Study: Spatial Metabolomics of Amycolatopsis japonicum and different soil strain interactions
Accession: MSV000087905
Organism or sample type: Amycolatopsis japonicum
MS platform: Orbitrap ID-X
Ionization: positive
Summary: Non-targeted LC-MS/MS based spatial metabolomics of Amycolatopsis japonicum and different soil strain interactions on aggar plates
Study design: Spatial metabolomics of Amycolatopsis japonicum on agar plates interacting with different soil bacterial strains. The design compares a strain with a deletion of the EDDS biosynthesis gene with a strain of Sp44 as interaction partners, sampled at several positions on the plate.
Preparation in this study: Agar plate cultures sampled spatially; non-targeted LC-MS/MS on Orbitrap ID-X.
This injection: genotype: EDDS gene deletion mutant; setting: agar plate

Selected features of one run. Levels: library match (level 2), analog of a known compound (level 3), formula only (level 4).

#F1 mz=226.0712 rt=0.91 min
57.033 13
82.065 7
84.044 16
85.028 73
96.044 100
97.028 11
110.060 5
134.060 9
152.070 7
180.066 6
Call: Ion formula C10H12NO5+; adduct and structure open.
Peak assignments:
57.033: C3H5O+
82.065: C5H8N+
84.044: C4H6NO+
85.028: C4H5O2+
96.044: C5H6NO+
97.028: C5H5O2+
110.060: C6H8NO+
134.060: C8H8NO+ (C2H4O4 lost)
152.070: C8H10NO2+ (C2H2O3 lost)
180.066: C9H10NO3+ (CH2O2 lost)

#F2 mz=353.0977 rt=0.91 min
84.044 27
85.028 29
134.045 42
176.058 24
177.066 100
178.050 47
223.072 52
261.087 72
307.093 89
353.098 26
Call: Ion formula C15H17N2O8+; adduct and structure open.
Peak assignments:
84.044: C4H6NO+
85.028: C4H5O2+
134.045: C4H8NO4+
176.058: C9H8N2O2+•
177.066: C9H9N2O2+
178.050: C9H8NO3+
223.072: C10H11N2O4+
261.087: C13H13N2O4+ (C2H4O4 lost)
353.098: precursor

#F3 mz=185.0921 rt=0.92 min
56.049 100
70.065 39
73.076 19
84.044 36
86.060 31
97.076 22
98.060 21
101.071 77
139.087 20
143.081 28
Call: Ion formula C8H13N2O3+; adduct and structure open.
Peak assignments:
56.049: C3H6N+
70.065: C4H8N+
73.076: C3H9N2+
84.044: C4H6NO+
86.060: C4H8NO+ (C4H5NO2 lost)
97.076: C5H9N2+ (C3H4O3 lost)
98.060: C5H8NO+ (C3H5NO2 lost)
101.071: C4H9N2O+ (C4H4O2 lost)
139.087: C7H11N2O+ (CH2O2 lost)
143.081: C6H11N2O2+ (C2H2O lost)

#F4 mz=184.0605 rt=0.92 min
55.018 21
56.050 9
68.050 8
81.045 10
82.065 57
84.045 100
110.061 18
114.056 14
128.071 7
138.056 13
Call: Ion formula C8H10NO4+; adduct and structure open.
Peak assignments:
55.018: C3H3O+
56.050: C3H6N+
68.050: C4H6N+
82.065: C5H8N+
84.045: C4H6NO+
110.061: C6H8NO+ (C2H2O3 lost)
114.056: C5H8NO2+ (C3H2O2 lost)
128.071: C6H10NO2+ (C2O2 lost)
138.056: C7H8NO2+ (CH2O2 lost)

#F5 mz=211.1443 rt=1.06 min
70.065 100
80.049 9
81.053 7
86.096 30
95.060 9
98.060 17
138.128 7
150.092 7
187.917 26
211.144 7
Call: C11H18N2O2, [M+H]+: Cyclo(proline-leucine) or an isomer (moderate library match). N1C(=O)C2CCCN2C(=O)C1CC(C)C.
Peak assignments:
70.065: C4H8N+
86.096: C5H12N+
98.060: C5H8NO+
138.128: C9H16N+ (C2H3NO2 lost)
211.144: precursor

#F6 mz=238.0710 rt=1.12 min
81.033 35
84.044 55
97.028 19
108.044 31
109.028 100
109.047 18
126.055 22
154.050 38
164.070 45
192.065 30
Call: Ion C11H12NO5+, likely [M+H]+ of C11H11NO5; structure open. Class: Carboxylic acids and derivatives.
Peak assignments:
81.033: C5H5O+
84.044: C4H6NO+
97.028: C5H5O2+
108.044: C6H6NO+
109.028: C6H5O2+
126.055: C6H8NO2+
154.050: C7H8NO3+ (C4H4O2 lost)
164.070: C9H10NO2+ (C2H2O3 lost)
192.065: C10H10NO3+ (CH2O2 lost)
Candidates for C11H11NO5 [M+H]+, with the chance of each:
0.38 O=C(CN1C(=O)CCC1C(=O)O)c1ccco1
0.62 other

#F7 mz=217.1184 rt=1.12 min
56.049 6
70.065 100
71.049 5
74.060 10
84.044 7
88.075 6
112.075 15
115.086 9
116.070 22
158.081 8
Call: Ion C9H17N2O4+, likely [M+H]+ of C9H16N2O4; structure open. Class: Carboxylic acids and derivatives.
Peak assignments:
56.049: C3H6N+
70.065: C4H8N+
71.049: C4H7O+
74.060: C3H8NO+
84.044: C4H6NO+
88.075: C4H10NO+
112.075: C6H10NO+
115.086: C5H11N2O+
116.070: C5H10NO2+
158.081: C7H12NO3+ (C2H5NO lost)
Candidates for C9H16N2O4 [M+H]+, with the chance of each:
0.27 2,5-Bis(acetylamino)pentanoic acid, CC(=O)NCCCC(NC(C)=O)C(=O)O
0.04 5-amino-2-(diacetylamino)pentanoic acid, CC(=O)N(C(C)=O)C(CCCN)C(=O)O
0.69 other

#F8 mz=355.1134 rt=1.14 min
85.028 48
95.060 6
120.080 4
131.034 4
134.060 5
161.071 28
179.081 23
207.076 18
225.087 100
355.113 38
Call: Ion C15H19N2O8+; neutral C15H18N2O8, RDBE 8; structure open.
Peak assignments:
85.028: C4H5O2+
95.060: C5H7N2+
120.080: C8H10N+
131.034: C5H7O4+
134.060: C8H8NO+
161.071: C9H9N2O+
179.081: C9H11N2O2+
207.076: C10H11N2O3+
225.087: C10H13N2O4+
355.113: precursor

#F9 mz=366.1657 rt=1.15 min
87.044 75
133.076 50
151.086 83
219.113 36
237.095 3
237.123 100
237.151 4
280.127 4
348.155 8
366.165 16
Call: Formula only (level 4): C17H23N3O6, [M+H]+.
Peak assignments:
87.044: C4H7O2+
133.076: C8H9N2+
151.086: C8H11N2O+
219.113: C12H15N2O2+
237.123: C12H17N2O3+
280.127: C13H18N3O4+ (C4H6O2 lost)
348.155: C17H22N3O5+ (H2O lost)
366.165: precursor

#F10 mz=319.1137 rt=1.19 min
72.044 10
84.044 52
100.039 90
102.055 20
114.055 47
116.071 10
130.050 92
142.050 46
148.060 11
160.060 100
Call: Ion formula C12H19N2O8+; adduct and structure open. Class: Carboxylic acids and derivatives.
Peak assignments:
72.044: C3H6NO+
84.044: C4H6NO+
100.039: C4H6NO2+
102.055: C4H8NO2+
114.055: C5H8NO2+
116.071: C5H10NO2+
130.050: C5H8NO3+
142.050: C6H8NO3+
148.060: C5H10NO4+
160.060: C6H10NO4+

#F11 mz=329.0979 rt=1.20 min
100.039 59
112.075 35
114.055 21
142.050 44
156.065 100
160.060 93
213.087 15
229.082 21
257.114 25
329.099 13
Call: Best ion formula, uncertain: C13H17N2O8+.
Peak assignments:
100.039: C4H6NO2+
112.075: C6H10NO+
114.055: C5H8NO2+
142.050: C6H8NO3+
156.065: C7H10NO3+
160.060: C6H10NO4+
213.087: C9H13N2O4+
229.082: C9H13N2O5+
329.099: precursor
Candidates, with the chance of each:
0.26 O=C(O)CCC(C(=O)O)N(CCN(CC(=O)O)CC(=O)O)CC(=O)O as [M+H-2H2O]+
0.04 CC=C1NC(=O)COC(=O)CNC(=O)COC(=O)C(C)OC1=O as [M+H]+ (in silico)
0.70 other

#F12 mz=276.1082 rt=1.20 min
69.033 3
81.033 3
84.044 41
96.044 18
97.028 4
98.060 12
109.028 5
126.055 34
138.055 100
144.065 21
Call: Ion formula C11H18NO7+; adduct and structure open. Class: Organooxygen compounds.
Peak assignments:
84.044: C4H6NO+
96.044: C5H6NO+
97.028: C5H5O2+
98.060: C5H8NO+
109.028: C6H5O2+
126.055: C6H8NO2+
138.055: C7H8NO2+
144.065: C6H10NO3+

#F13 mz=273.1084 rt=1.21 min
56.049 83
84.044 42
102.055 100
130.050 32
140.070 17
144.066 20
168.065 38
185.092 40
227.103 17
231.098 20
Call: Ion formula C11H17N2O6+; adduct and structure open. Class: Carboxylic acids and derivatives.
Peak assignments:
56.049: C3H6N+
84.044: C4H6NO+
102.055: C4H8NO2+
130.050: C5H8NO3+
140.070: C7H10NO2+
144.066: C6H10NO3+
168.065: C8H10NO3+
185.092: C8H13N2O3+ (C3H4O3 lost)
227.103: C10H15N2O4+ (CH2O2 lost)

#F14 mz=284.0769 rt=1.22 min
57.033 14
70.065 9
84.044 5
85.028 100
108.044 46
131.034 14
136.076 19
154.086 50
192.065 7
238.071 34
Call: Ion formula C12H14NO7+; adduct and structure open.
Peak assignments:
57.033: C3H5O+
70.065: C4H8N+
84.044: C4H6NO+
85.028: C4H5O2+
108.044: C6H6NO+
131.034: C5H7O4+
136.076: C8H10NO+
154.086: C8H12NO2+
192.065: C10H10NO3+ (C2H4O4 lost)
238.071: C11H12NO5+ (CH2O2 lost)

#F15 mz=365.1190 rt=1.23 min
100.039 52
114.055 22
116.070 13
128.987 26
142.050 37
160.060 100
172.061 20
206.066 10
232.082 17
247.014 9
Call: Ion C13H21N2O10+, likely [M+H]+ of C13H20N2O10; structure open. Class: Carboxylic acids and derivatives.
Peak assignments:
100.039: C4H6NO2+
114.055: C5H8NO2+
116.070: C5H10NO2+
142.050: C6H8NO3+
160.060: C6H10NO4+
172.061: C7H10NO4+
206.066: C7H12NO6+
232.082: C9H14NO6+

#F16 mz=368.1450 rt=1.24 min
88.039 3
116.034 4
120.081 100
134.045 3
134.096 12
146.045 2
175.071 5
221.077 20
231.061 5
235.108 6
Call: Ion C16H22N3O7+, likely [M+H]+ of C16H21N3O7; structure open. Class: Carboxylic acids and derivatives.
Peak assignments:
120.081: C8H10N+
134.096: C9H12N+
175.071: C6H11N2O4+
221.077: C7H13N2O6+
231.061: C8H11N2O6+
235.108: C12H15N2O3+
Candidates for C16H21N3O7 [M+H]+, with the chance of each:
0.06 Phe-Ser-Asp, NC(Cc1ccccc1)C(=O)NC(CO)C(=O)NC(CC(=O)O)C(=O)O
0.05 NC(Cc1ccccc1)C(=O)NC(CNC(CC(=O)O)C(=O)O)C(=O)O (in silico)
0.89 other

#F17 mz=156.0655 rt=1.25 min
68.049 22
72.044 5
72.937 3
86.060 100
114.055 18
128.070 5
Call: Ion formula C7H10NO3+; adduct and structure open.
Peak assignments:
68.049: C4H6N+ (C3H4O3 lost)
72.044: C3H6NO+ (C4H4O2 lost)
86.060: C4H8NO+ (C3H2O2 lost)
114.055: C5H8NO2+ (C2H2O lost)
128.070: C6H10NO2+ (CO lost)

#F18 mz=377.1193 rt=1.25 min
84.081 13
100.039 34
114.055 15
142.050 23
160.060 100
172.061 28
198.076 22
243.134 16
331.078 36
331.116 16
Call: Ion C14H21N2O10+, likely [M+H]+ of C14H20N2O10; structure open.
Peak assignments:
84.081: C5H10N+
100.039: C4H6NO2+
114.055: C5H8NO2+
142.050: C6H8NO3+
160.060: C6H10NO4+
172.061: C7H10NO4+
198.076: C9H12NO4+
243.134: C11H19N2O4+
331.078: C12H15N2O9+ (C2H6O lost)

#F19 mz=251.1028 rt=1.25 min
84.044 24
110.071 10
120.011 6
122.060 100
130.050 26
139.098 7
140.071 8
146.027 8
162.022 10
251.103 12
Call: Ion formula C12H15N2O4+; adduct and structure open. Class: Carboxylic acids and derivatives.
Peak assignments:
84.044: C4H6NO+
122.060: C7H8NO+
130.050: C5H8NO3+
140.071: C7H10NO2+
251.103: precursor

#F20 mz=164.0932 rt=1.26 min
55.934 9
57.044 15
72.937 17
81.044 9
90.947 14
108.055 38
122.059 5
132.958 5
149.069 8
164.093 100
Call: Ion C7H10N5+, likely [M+H]+ of C7H9N5; structure open.
Peak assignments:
57.044: C2H5N2+
81.044: C4H5N2+ (C3H5N3 lost)
108.055: C5H6N3+ (C2H4N2 lost)
122.059: C5H6N4+•
149.069: C6H7N5+•
164.093: precursor

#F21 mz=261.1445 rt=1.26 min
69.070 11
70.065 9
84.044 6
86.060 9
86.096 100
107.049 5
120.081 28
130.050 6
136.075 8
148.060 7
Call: Level 3: C11H20N2O5 | [M+H]+ | Leu-Glu or isomer | C(C)(C)CC(N)C(=O)NC(CCC(=O)O)C(=O)O Ambiguous: Isoleucylglutamate (CCC(C)C(N)C(=O)NC(CCC(=O)O)C(=O)O) fits too.
Peak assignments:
69.070: C5H9+
70.065: C4H8N+
84.044: C4H6NO+
86.096: C5H12N+
107.049: C7H7O+
130.050: C5H8NO3+
136.075: C8H10NO+
148.060: C5H10NO4+

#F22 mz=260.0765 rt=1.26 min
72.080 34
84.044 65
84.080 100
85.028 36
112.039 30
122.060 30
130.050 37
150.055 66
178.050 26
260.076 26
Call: Best ion formula, uncertain: C10H14NO7+. Class: Carboxylic acids and derivatives.
Peak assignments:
72.080: C4H10N+
84.044: C4H6NO+
84.080: C5H10N+
85.028: C4H5O2+
112.039: C5H6NO2+
122.060: C7H8NO+
130.050: C5H8NO3+
150.055: C8H8NO2+
178.050: C9H8NO3+ (CH6O4 lost)
260.076: precursor
Candidates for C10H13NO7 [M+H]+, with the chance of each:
0.06 O=C(O)CCC(C(=O)O)n1c(O)cc(CO)c1O (in silico)
0.04 2-(4-carboxy-2-oxopyrrolidin-1-yl)pentanedioic acid, O=C(O)CCC(C(=O)O)N1CC(C(=O)O)CC1=O
0.03 O=C(O)CCC(C(=O)O)N1C(=O)CCC1C(=O)O (in silico)
0.87 other

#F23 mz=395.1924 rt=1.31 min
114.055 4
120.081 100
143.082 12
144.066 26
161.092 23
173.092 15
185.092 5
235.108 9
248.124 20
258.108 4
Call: Ion C18H27N4O6+, likely [M+H]+ of C18H26N4O6; structure open. Class: Carboxylic acids and derivatives.
Peak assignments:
114.055: C5H8NO2+
120.081: C8H10N+
143.082: C6H11N2O2+
144.066: C6H10NO3+
161.092: C6H13N2O3+
173.092: C7H13N2O3+
185.092: C8H13N2O3+
235.108: C12H15N2O3+
248.124: C9H18N3O5+
258.108: C10H16N3O5+

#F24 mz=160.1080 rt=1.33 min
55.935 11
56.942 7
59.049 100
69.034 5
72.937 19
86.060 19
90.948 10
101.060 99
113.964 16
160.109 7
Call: Ion C6H14N3O2+, likely [M+H]+ of C6H13N3O2; structure open. Class: Carboxylic acids and derivatives.
Peak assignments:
59.049: C3H7O+
69.034: C4H5O+ (C2H9N3O lost)
86.060: C4H8NO+ (C2H6N2O lost)
101.060: C5H9O2+ (CH5N3 lost)
160.109: precursor
Candidates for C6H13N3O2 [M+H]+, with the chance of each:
0.47 Guanidinobutyric acid methyl ester, COC(=O)CCCNC(=N)N
0.53 other

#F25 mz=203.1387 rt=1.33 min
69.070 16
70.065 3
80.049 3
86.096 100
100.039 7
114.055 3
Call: Ion formula C9H19N2O3+; adduct and structure open. Class: Carboxylic acids and derivatives.
Peak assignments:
69.070: C5H9+
86.096: C5H12N+
100.039: C4H6NO2+

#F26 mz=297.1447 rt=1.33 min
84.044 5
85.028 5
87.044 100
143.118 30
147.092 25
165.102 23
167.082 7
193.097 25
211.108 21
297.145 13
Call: Formula only (level 4): C14H20N2O5, [M+H]+.
Peak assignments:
84.044: C4H6NO+
85.028: C4H5O2+
87.044: C4H7O2+
143.118: C7H15N2O+
147.092: C9H11N2+
165.102: C9H13N2O+
167.082: C8H11N2O2+
193.097: C10H13N2O2+
211.108: C10H15N2O3+ (C4H6O2 lost)
297.145: precursor

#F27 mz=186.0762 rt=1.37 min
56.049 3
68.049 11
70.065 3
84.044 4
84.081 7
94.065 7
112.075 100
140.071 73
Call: Ion formula C8H12NO4+; adduct and structure open.
Peak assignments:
68.049: C4H6N+
84.044: C4H6NO+
84.081: C5H10N+
94.065: C6H8N+ (C2H4O4 lost)
112.075: C6H10NO+ (C2H2O3 lost)
140.071: C7H10NO2+ (CH2O2 lost)

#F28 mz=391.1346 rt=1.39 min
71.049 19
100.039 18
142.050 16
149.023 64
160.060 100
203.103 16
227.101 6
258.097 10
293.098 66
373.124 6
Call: Best ion formula, uncertain: C15H23N2O10+.
Peak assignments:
71.049: C4H7O+
100.039: C4H6NO2+
142.050: C6H8NO3+
149.023: C8H5O3+
160.060: C6H10NO4+
203.103: C8H15N2O4+
227.101: C10H15N2O4+
258.097: C11H16NO6+
293.098: C10H17N2O8+ (C5H6O2 lost)
373.124: C15H21N2O9+ (H2O lost)

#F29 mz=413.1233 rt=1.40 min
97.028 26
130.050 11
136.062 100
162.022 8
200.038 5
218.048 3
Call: Ion C15H21N6O6S+, likely [M+H]+ of C15H20N6O6S; structure open. Class: 5'-deoxyribonucleosides.
Peak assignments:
97.028: C5H5O2+
130.050: C5H8NO3+
136.062: C5H6N5+
162.022: C5H8NO3S+
200.038: C8H10NO3S+
Candidates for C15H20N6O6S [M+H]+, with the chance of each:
0.22 CC(=O)NC(CSCC1OC(n2cnc3c(N)ncnc32)C(O)C1O)C(=O)O (in silico)
0.78 other

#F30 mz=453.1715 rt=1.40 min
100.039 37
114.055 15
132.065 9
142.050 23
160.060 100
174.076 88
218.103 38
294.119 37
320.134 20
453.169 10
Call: Ion C17H29N2O12+, likely [M+H]+ of C17H28N2O12; structure open. Class: Carboxylic acids and derivatives.
Peak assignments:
100.039: C4H6NO2+
114.055: C5H8NO2+
132.065: C5H10NO3+
142.050: C6H8NO3+
160.060: C6H10NO4+
174.076: C7H12NO4+
218.103: C9H16NO5+
294.119: C11H20NO8+
320.134: C13H22NO8+
453.169: precursor
